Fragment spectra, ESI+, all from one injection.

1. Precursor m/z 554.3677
81.0702 <38> = C6H9+
93.0696 <41> = C7H9+
95.0487 <35> = C6H7O+
95.0846 <39> = C7H11+
105.0693 <65> = C8H9+
107.0845 <88> = C8H11+
119.0843 <60> = C9H11+
123.0782 <29>
125.0958 <100> = C8H13O+
131.0842 <50>
133.0991 <42>
143.0849 <39> = C11H11+
145.1012 <68> = C11H13+
147.1153 <38>
157.1001 <39> = C12H13+
159.1164 <68> = C12H15+
171.1138 <29>
185.1304 <29>
C30H52NO8+; most likely C30H48O8 as [M+NH4]+. No structure assigned. (p = 0.98). Retention time: 4.5 min.
Possible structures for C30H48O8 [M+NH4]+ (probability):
Pladienolide B, CCC(O)C(C)C1OC1CC(C)C=CC=C(C)C1OC(=O)CC(O)CCC(C)(O)C(OC(C)=O)C=CC1C 0.17
none of these 0.83

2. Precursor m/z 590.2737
105.0320 <69>
109.1020 <18> = C8H13+
135.0813 <25> = C9H11O+
139.0741 <16>
159.0801 <53> = C11H11O+
161.0932 <21>
163.0755 <97> = C10H11O2+
165.0888 <60>
191.0705 <67> = C11H11O3+
197.1295 <34>
237.1673 <19>
265.1565 <23>
269.1534 <29> = C18H21O2+
283.1681 <65> = C19H23O2+
293.1508 <33>
311.1621 <100> = C20H23O3+
312.1664 <30>
329.1746 <20> = C20H25O4+
C34H40NO8+; most likely C34H36O8 as [M+NH4]+. No structure assigned. (p = 0.95). Retention time: 4.7 min.

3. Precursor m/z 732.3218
105.0335 <33> = C7H5O+
171.1163 <13> = C13H15+
265.1573 <33> = C19H21O+
283.1692 <35> = C19H23O2+
293.1532 <96> = C20H21O2+
311.1636 <100> = C20H23O3+
325.1786 <15> = C21H25O3+
329.1724 <21> = C20H25O4+
353.1735 <62> = C22H25O4+
371.1846 <45> = C22H27O5+
413.1945 <57> = C24H29O6+
431.2070 <40> = C24H31O7+
473.2140 <28> = C26H33O8+
533.2384 <28> = C28H37O10+
593.2589 <16> = C30H41O12+
595.2551 <16> = C33H39O10+
655.2708 <22> = C35H43O12+ (C2H7NO2 lost)
732.3214 <18> = C37H50NO14+ precursor
C37H50NO14+; most likely C37H46O14 as [M+NH4]+. No structure assigned. (p = 1.00). Retention time: 4.8 min.

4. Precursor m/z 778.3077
105.0330 <40> = C7H5O+
124.0391 <97> = C6H6NO2+
265.1577 <36> = C19H21O+
283.1689 <38> = C19H23O2+
293.1534 <81> = C20H21O2+
311.1643 <100> = C20H23O3+
329.1768 <18>
353.1742 <36> = C22H25O4+
371.1838 <40> = C22H27O5+
413.1960 <23> = C24H29O6+
431.2029 <15> = C31H27O2+
494.2140 <20>
536.2257 <23> = C30H34NO8+
554.2400 <18>
614.2596 <14> = C32H40NO11+
656.2724 <15> = C34H42NO12+
718.2836 <23> = C39H44NO12+ (C2H4O2 lost)
778.3035 <33> = C41H48NO14+ precursor
C41H48NO14+; most likely C41H47NO14 as [M+H]+. No structure assigned. (p = 0.95). Retention time: 4.8 min.
Possible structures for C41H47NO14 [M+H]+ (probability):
Kansuinin e, C=C1C(OC(C)=O)C(OC(=O)c2ccccc2)C(OC(=O)c2cccnc2)C(C)(C)C2OC2C(C)C(=O)C2(OC(C)=O)CC(C)C(OC(C)=O)C2C1OC(C)=O 0.10
none of these 0.90

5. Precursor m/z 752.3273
105.0330 <20> = C7H5O+
265.1607 <25> = C19H21O+
283.1704 <43> = C19H23O2+
293.1509 <49>
301.1800 <13> = C19H25O3+
311.1635 <100> = C20H23O3+
312.1669 <13>
329.1736 <41> = C20H25O4+
343.1924 <21> = C21H27O4+
353.1760 <23> = C22H25O4+
371.1840 <58> = C22H27O5+
389.1931 <17> = C22H29O6+
413.1970 <18> = C24H29O6+
431.2054 <52> = C24H31O7+
491.2275 <64> = C26H35O9+
493.2220 <14> = C29H33O7+
613.2654 <21> = C33H41O11+
752.3298 <20> = C40H50NO13+ precursor
C40H50NO13+; most likely C40H46O13 as [M+NH4]+. No structure assigned. (p = 0.97). Retention time: 4.8 min.

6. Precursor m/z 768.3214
105.0310 <37>
263.1382 <26>
281.1500 <73>
299.1628 <56> = C19H23O3+
309.1447 <68>
327.1548 <100>
341.1700 <23>
345.1644 <27> = C27H21+
369.1638 <61> = C29H21+
387.1747 <62> = C29H23O+
401.1904 <25> = C30H25O+
429.1872 <21>
431.1818 <20> = C19H29NO10+•
447.2008 <67> = C24H31O8+
507.2196 <80> = C26H35O10+
629.2555 <31> = C33H41O12+
733.2821 <83> = C40H45O13+ (H2O + NH3 lost)
734.2844 <26>
Composition C40H50NO14+; not identified further. (p = 0.99). Retention time: 4.8 min.

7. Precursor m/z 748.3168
105.0333 <68> = C7H5O+
263.1441 <19> = C19H19O+
281.1518 <55> = C19H21O2+
291.1373 <17> = C20H19O2+
299.1625 <40> = C19H23O3+
309.1465 <80> = C20H21O3+
327.1589 <100> = C20H23O4+
328.1601 <14>
345.1695 <22> = C20H25O5+
359.1827 <13> = C21H27O5+
369.1671 <47> = C22H25O5+
387.1790 <38> = C22H27O6+
429.1889 <31> = C24H29O7+
447.1925 <17>
491.2032 <17> = C29H31O7+
551.2205 <27> = C23H37NO14+•
611.2422 <15>
671.2694 <34> = C35H43O13+ (C2H7NO2 lost)
Composition C37H50NO15+; not identified further. Likely class: Carboxylic acids and derivatives. (p = 1.00). Retention time: 4.8 min.

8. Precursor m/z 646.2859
105.0326 <100> = C7H5O+
151.0777 <18>
175.0737 <22>
193.0835 <41>
203.0668 <17>
235.0963 <16> = C13H15O4+
271.1710 <21> = C18H23O2+
281.1542 <34> = C19H21O2+
299.1607 <69>
309.1455 <22>
317.1734 <26> = C19H25O4+
327.1575 <46> = C20H23O4+
345.1686 <19> = C20H25O5+
359.1807 <22>
387.1782 <20> = C22H27O6+
481.2153 <25> = C20H35NO12+•
509.2172 <39> = C29H33O8+
569.2368 <79> = C31H37O10+ (C2H7NO2 lost)
Composition C33H44NO12+; not identified further. (p = 1.00). Retention time: 4.8 min.

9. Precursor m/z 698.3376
265.1571 <30> = C19H21O+
279.1348 <19>
283.1656 <30>
293.1517 <45> = C20H21O2+
297.1433 <16>
311.1621 <100> = C20H23O3+
329.1758 <29> = C20H25O4+
343.1863 <15>
353.1715 <31>
371.1828 <40> = C22H27O5+
399.2130 <18>
413.1913 <27>
431.2063 <18> = C24H31O7+
431.2344 <18>
431.2432 <13> = C25H35O6+
441.2253 <13> = C26H33O6+
459.2359 <30> = C26H35O7+
621.2862 <12> = C32H45O12+ (C2H7NO2 lost)
Composition C34H52NO14+; not identified further. (p = 1.00). Retention time: 4.8 min.

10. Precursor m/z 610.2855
123.0809 <27> = C8H11O+
187.0738 <20>
205.0859 <14> = C12H13O3+
255.1386 <18> = C17H19O2+
265.1574 <35> = C19H21O+
283.1692 <95> = C19H23O2+
284.1729 <15>
293.1549 <31> = C20H21O2+
301.1757 <26>
311.1630 <100> = C20H23O3+
325.1786 <18> = C21H25O3+
329.1745 <24> = C20H25O4+
343.1906 <16> = C21H27O4+
353.1734 <31> = C22H25O4+
371.1836 <71> = C22H27O5+
413.1977 <27> = C24H29O6+
431.2116 <14> = C17H35O12+
473.2184 <24> = C26H33O8+
C30H44NO12+; most likely C30H40O12 as [M+NH4]+. No structure assigned. Likely class: Prenol lipids. (p = 0.97). Retention time: 5.0 min.
Possible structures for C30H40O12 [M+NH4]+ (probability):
C=C1C(OC(C)=O)C(OC(C)=O)C(=O)C(C)(C)C=CC(C)C(=O)C2(OC(C)=O)CC(C)C(OC(C)=O)C2C1OC(C)=O 0.06
Esulatin B, C=C1C(OC(C)=O)CC(=O)C(C)(C)C=CC(C)C(=O)C2(OC(C)=O)CC(C)(OC(C)=O)C(OC(C)=O)C2C1OC(C)=O 0.06
none of these 0.88

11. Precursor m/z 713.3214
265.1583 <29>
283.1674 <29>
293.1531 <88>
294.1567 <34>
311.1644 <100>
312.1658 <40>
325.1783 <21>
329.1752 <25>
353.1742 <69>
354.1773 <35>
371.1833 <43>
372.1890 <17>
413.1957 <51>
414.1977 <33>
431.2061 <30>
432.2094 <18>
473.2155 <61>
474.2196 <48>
No confident match or formula. Retention time: 5.0 min.

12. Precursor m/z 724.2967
105.0344 <24> = C7H5O+
139.0721 <17>
175.0740 <46> = C11H11O2+
185.0596 <26> = C12H9O2+
203.0707 <29> = C12H11O3+
217.0812 <16>
263.0938 <30> = C17H13NO2+•
297.1473 <41> = C19H21O3+
299.1613 <16>
315.1564 <24>
325.1397 <42>
343.1521 <100> = C20H23O5+
361.1686 <29> = C13H29O11+
385.1633 <53> = C22H25O6+
403.1755 <21> = C22H27O7+
445.1818 <20>
463.1935 <90> = C24H31O9+
585.2288 <43> = C31H37O11+
Composition C38H46NO13+; not identified further. (p = 0.99). Retention time: 5.1 min.

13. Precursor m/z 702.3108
105.0341 <42> = C7H5O+
124.0384 <69>
175.0750 <30> = C11H11O2+
203.0695 <34> = C12H11O3+
245.0778 <32>
281.1522 <86> = C19H21O2+
291.1275 <30> = C19H17NO2+•
299.1631 <73> = C19H23O3+
309.1480 <78> = C20H21O3+
327.1575 <81> = C20H23O4+
341.1743 <53> = C21H25O4+
369.1705 <39> = C22H25O5+
387.1786 <44> = C22H27O6+
401.1968 <43> = C23H29O6+
443.2050 <32> = C25H31O7+
489.2087 <100> = C26H33O9+
563.2473 <67> = C29H39O11+
702.3079 <51> = C36H48NO13+ precursor
Composition C36H48NO13+; not identified further. (p = 0.96). Retention time: 5.2 min.

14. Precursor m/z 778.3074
88.0760 <31> = C4H10NO+
105.0338 <42> = C7H5O+
124.0391 <76> = C6H6NO2+
265.1568 <26> = C19H21O+
283.1681 <48> = C19H23O2+
293.1510 <53>
311.1633 <100> = C20H23O3+
329.1722 <21> = C20H25O4+
353.1752 <33> = C22H25O4+
371.1840 <34> = C22H27O5+
476.2049 <30> = C28H30NO6+
494.2155 <62> = C28H32NO7+
495.2196 <22>
512.2328 <26> = C21H38NO13+
554.2364 <52> = C30H36NO9+
676.2760 <31> = C37H42NO11+
718.2757 <27>
778.3091 <58> = C41H48NO14+ precursor
C41H48NO14+; most likely C41H47NO14 as [M+H]+. No structure assigned. (p = 0.94). Retention time: 5.2 min.
Possible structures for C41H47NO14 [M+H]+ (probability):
Kansuinin e, C=C1C(OC(C)=O)C(OC(=O)c2ccccc2)C(OC(=O)c2cccnc2)C(C)(C)C2OC2C(C)C(=O)C2(OC(C)=O)CC(C)C(OC(C)=O)C2C1OC(C)=O 0.10
none of these 0.90

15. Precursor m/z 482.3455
81.0730 <50>
93.0695 <100> = C7H9+
95.0480 <39> = C6H7O+
95.0860 <50> = C7H11+
105.0696 <39> = C8H9+
107.0864 <74> = C8H11+
109.1006 <44> = C8H13+
119.0845 <76> = C9H11+
121.1016 <40> = C9H13+
133.1008 <63> = C10H13+
135.1173 <48> = C10H15+
145.1008 <70> = C11H13+
147.1152 <50>
157.1038 <44>
159.1163 <78> = C12H15+
161.1323 <63> = C12H17+
173.1322 <39> = C13H17+
199.1499 <47>
Composition C27H48NO6+; not identified further. (p = 0.99). Retention time: 5.2 min.

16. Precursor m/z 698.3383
187.0750 <10> = C12H11O2+
265.1582 <17> = C19H21O+
283.1674 <32> = C19H23O2+
293.1515 <46> = C20H21O2+
311.1624 <100> = C20H23O3+
312.1633 <15>
325.1776 <11> = C21H25O3+
329.1722 <34> = C20H25O4+
343.1893 <11> = C21H27O4+
353.1745 <27> = C22H25O4+
371.1830 <39> = C22H27O5+
399.2154 <13> = C24H31O5+
413.1913 <17>
431.2068 <11> = C24H31O7+
459.2383 <30> = C26H35O7+
501.2484 <19> = C28H37O8+
561.2682 <11> = C30H41O10+
621.2938 <17> = C32H45O12+ (C2H7NO2 lost)
C34H52NO14+; most likely C34H48O14 as [M+NH4]+. No structure assigned. (p = 0.98). Retention time: 5.3 min.

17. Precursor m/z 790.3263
105.0341 <66> = C7H5O+
263.1433 <25> = C19H19O+
281.1570 <41>
291.1378 <45> = C20H19O2+
301.1645 <42> = C15H25O6+
309.1466 <93> = C20H21O3+
327.1572 <42> = C20H23O4+
351.1513 <48>
369.1699 <100> = C22H25O5+
387.1765 <26> = C29H23O+
411.1872 <47> = C17H31O11+
429.1834 <61> = C31H25O2+
471.2004 <43> = C26H31O8+
533.2248 <53> = C24H37O13+
551.2225 <41> = C23H37NO14+•
559.3647 <26>
593.2335 <79>
653.2616 <32> = C35H41O12+
Composition C39H52NO16+; not identified further. (p = 0.99). Retention time: 5.3 min.

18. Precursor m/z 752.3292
105.0328 <15> = C7H5O+
265.1583 <22> = C19H21O+
283.1685 <35> = C19H23O2+
293.1526 <46> = C20H21O2+
311.1638 <100> = C20H23O3+
312.1676 <13>
329.1727 <34> = C20H25O4+
343.1886 <19> = C21H27O4+
353.1726 <28> = C22H25O4+
371.1851 <63> = C22H27O5+
389.1976 <12> = C22H29O6+
413.1949 <19> = C24H29O6+
431.2056 <58> = C24H31O7+
491.2276 <89> = C26H35O9+
492.2267 <13> = C33H32O4+•
493.2213 <13> = C29H33O7+
613.2604 <35> = C33H41O11+
752.3270 <12> = C40H50NO13+ precursor
C40H50NO13+; most likely C40H46O13 as [M+NH4]+. No structure assigned. (p = 0.97). Retention time: 5.3 min.

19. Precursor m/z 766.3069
105.0330 <47> = C7H5O+
123.0805 <39> = C8H11O+
279.1357 <19> = C19H19O2+
297.1472 <65> = C19H21O3+
315.1575 <24> = C19H23O4+
325.1390 <37>
339.1577 <19> = C21H23O4+
357.1689 <47> = C21H25O5+
385.1629 <38> = C22H25O6+
393.1525 <18> = C20H25O8+
403.1779 <23>
417.1886 <28> = C23H29O7+
445.1832 <24> = C24H29O8+
477.2090 <61>
505.2090 <100> = C26H33O10+
627.2444 <83> = C33H39O12+
731.2684 <50> = C40H43O13+ (H2O + NH3 lost)
732.2701 <20>
Composition C40H48NO14+; not identified further. (p = 0.99). Retention time: 5.4 min.

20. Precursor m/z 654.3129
249.1624 <24> = C19H21+
267.1727 <47> = C19H23O+
277.1574 <69> = C20H21O+
285.1832 <40> = C19H25O2+
295.1685 <100> = C20H23O2+
296.1718 <13>
309.1844 <10> = C21H25O2+
313.1782 <36> = C20H25O3+
327.1938 <18> = C21H27O3+
337.1779 <51> = C22H25O3+
355.1892 <58> = C22H27O4+
387.2162 <11> = C23H31O5+
397.1988 <37> = C24H29O5+
415.2084 <36> = C24H31O6+
457.2206 <32> = C26H33O7+
475.2293 <17> = C26H35O8+
517.2425 <18> = C28H37O9+
577.2621 <11> = C30H41O11+ (C2H7NO2 lost)
C32H48NO13+; most likely C32H44O13 as [M+NH4]+. No structure assigned. (p = 1.00). Retention time: 5.4 min.

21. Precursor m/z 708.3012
105.0327 <25> = C7H5O+
175.0740 <28> = C11H11O2+
203.0696 <64> = C12H11O3+
217.0840 <13>
253.1583 <14> = C18H21O+
263.0903 <33> = C14H15O5+
271.1699 <13> = C18H23O2+
281.1534 <49> = C19H21O2+
299.1626 <100> = C19H23O3+
309.1474 <16> = C20H21O3+
323.1102 <15> = C16H19O7+
327.1579 <44> = C20H23O4+
341.1727 <25> = C21H25O4+
359.1813 <26> = C28H23+
387.1807 <20> = C22H27O6+
447.2000 <69> = C24H31O8+
569.2355 <51> = C31H37O10+
570.2390 <15>
C38H46NO12+; most likely C38H42O12 as [M+NH4]+. No structure assigned. (p = 0.91). Retention time: 5.4 min.

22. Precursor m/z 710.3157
105.0333 <100> = C7H5O+
265.1567 <28> = C19H21O+
269.1502 <17>
283.1667 <62>
293.1556 <36> = C20H21O2+
311.1628 <93> = C20H23O3+
329.1731 <69> = C20H25O4+
343.1905 <24> = C21H27O4+
371.1865 <44> = C22H27O5+
389.1965 <17> = C22H29O6+
431.2040 <21> = C24H31O7+
433.2012 <20> = C27H29O5+
451.2068 <19> = C19H33NO11+•
493.2209 <36> = C29H33O7+
511.2316 <28> = C29H35O8+
553.2404 <25> = C31H37O9+
571.2523 <40> = C31H39O10+
675.2764 <18> = C38H43O11+ (H2O + NH3 lost)
C38H48NO12+; most likely C38H44O12 as [M+NH4]+. No structure assigned. (p = 0.96). Retention time: 5.6 min.

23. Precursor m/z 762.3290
106.0286 <26>
124.0397 <47>
145.1009 <16> = C11H13+
277.1623 <16> = C13H25O6+
281.1530 <38> = C19H21O2+
295.1713 <21> = C20H23O2+
299.1657 <28> = C19H23O3+
309.1483 <67> = C20H21O3+
327.1595 <100> = C20H23O4+
351.1535 <15>
369.1727 <68>
387.1786 <39> = C22H27O6+
429.1993 <22>
489.2032 <15>
549.2279 <25>
565.2466 <21>
625.2609 <91> = C34H41O11+
685.2852 <44> = C36H45O13+ (C2H7NO2 lost)
Composition C38H52NO15+; not identified further. (p = 0.90). Retention time: 5.6 min.

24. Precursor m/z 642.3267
105.0330 <25> = C7H5O+
135.0797 <12> = C9H11O+
163.0750 <47> = C10H11O2+
191.0700 <31> = C11H11O3+
213.1261 <35> = C15H17O+
239.1452 <12>
253.1576 <10> = C18H21O+
259.1344 <11> = C16H19O3+
263.1418 <13> = C19H19O+
267.1382 <15> = C18H19O2+
281.1542 <41> = C19H21O2+
291.1378 <16> = C20H19O2+
299.1644 <16> = C19H23O3+
309.1480 <71> = C20H21O3+
327.1573 <100> = C20H23O4+
328.1621 <15>
449.1989 <11> = C27H29O6+
463.3086 <11>
C35H48NO10+; most likely C35H44O10 as [M+NH4]+. No structure assigned. Likely class: Prenol lipids. (p = 0.96). Retention time: 5.7 min.

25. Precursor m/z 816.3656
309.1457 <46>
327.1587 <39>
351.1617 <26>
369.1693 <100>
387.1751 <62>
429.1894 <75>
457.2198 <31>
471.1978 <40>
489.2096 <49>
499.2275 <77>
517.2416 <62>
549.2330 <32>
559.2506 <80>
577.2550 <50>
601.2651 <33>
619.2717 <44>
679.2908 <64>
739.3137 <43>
Unknown. Retention time: 5.7 min.

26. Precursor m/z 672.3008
105.0323 <37> = C7H5O+
187.0734 <35>
219.0993 <31>
247.0951 <28> = C14H15O4+
261.1100 <47> = C15H17O4+
265.1571 <51> = C19H21O+
283.1678 <100> = C19H23O2+
293.1512 <49>
311.1601 <70>
313.2722 <54> = C19H37O3+
325.1766 <46>
331.2803 <81>
343.1884 <38> = C21H27O4+
353.1729 <33> = C22H25O4+
385.1950 <28>
445.2235 <32> = C25H33O7+
473.2139 <45> = C26H33O8+
533.2371 <87> = C28H37O10+
Composition C35H46NO12+; not identified further. Likely class: Prenol lipids. (p = 1.00). Retention time: 5.8 min.

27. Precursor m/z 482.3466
81.0692 <51> = C6H9+
93.0693 <76> = C7H9+
95.0853 <44> = C7H11+
107.0849 <100> = C8H11+
109.1011 <92> = C8H13+
119.0850 <60> = C9H11+
121.1014 <49> = C9H13+
131.0848 <48> = C10H11+
133.0992 <71>
135.1159 <59> = C10H15+
145.1018 <64> = C11H13+
147.1160 <56> = C11H15+
157.0994 <47>
159.1157 <66> = C12H15+
161.1303 <77>
173.1323 <59> = C13H17+
185.1319 <47> = C14H17+
482.3454 <49> = C27H48NO6+ precursor
Composition C27H48NO6+; not identified further. (p = 0.99). Retention time: 5.8 min.

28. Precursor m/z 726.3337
265.1578 <32> = C19H21O+
283.1650 <33>
293.1515 <89> = C20H21O2+
311.1621 <100> = C20H23O3+
325.1781 <23> = C21H25O3+
329.1738 <17> = C20H25O4+
335.1600 <15>
343.1876 <14>
353.1710 <70>
371.1820 <35> = C29H23+
385.1976 <15> = C30H25+
413.1926 <44> = C24H29O6+
427.2070 <19>
431.2040 <26> = C24H31O7+
445.2164 <22>
473.2163 <15> = C26H33O8+
487.2296 <57> = C27H35O8+
547.2555 <15>
Composition C35H52NO15+; not identified further. (p = 0.98). Retention time: 5.8 min.

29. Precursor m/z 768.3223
105.0324 <57> = C7H5O+
263.1420 <26> = C19H19O+
281.1517 <75> = C19H21O2+
299.1620 <33> = C19H23O3+
309.1468 <72> = C20H21O3+
327.1585 <100> = C20H23O4+
341.1763 <19> = C21H25O4+
369.1674 <67> = C22H25O5+
387.1773 <68>
429.1898 <26> = C24H29O7+
431.1874 <18> = C27H27O5+
447.1993 <23> = C24H31O8+
491.2040 <29> = C29H31O7+
509.2179 <20> = C29H33O8+
551.2231 <24> = C23H37NO14+•
569.2382 <46> = C31H37O10+
629.2561 <20> = C33H41O12+
733.2806 <25> = C40H45O13+ (H2O + NH3 lost)
Composition C40H50NO14+; not identified further. (p = 0.99). Retention time: 5.9 min.

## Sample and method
Organism: Euphorbia cyparissias
Acquired on: Maxis II q-TOF
Preparation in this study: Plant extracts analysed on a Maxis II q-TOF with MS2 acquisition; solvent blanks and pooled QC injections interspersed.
Data set: Various plant parts
Keywords: Euphorbia, LC-MS
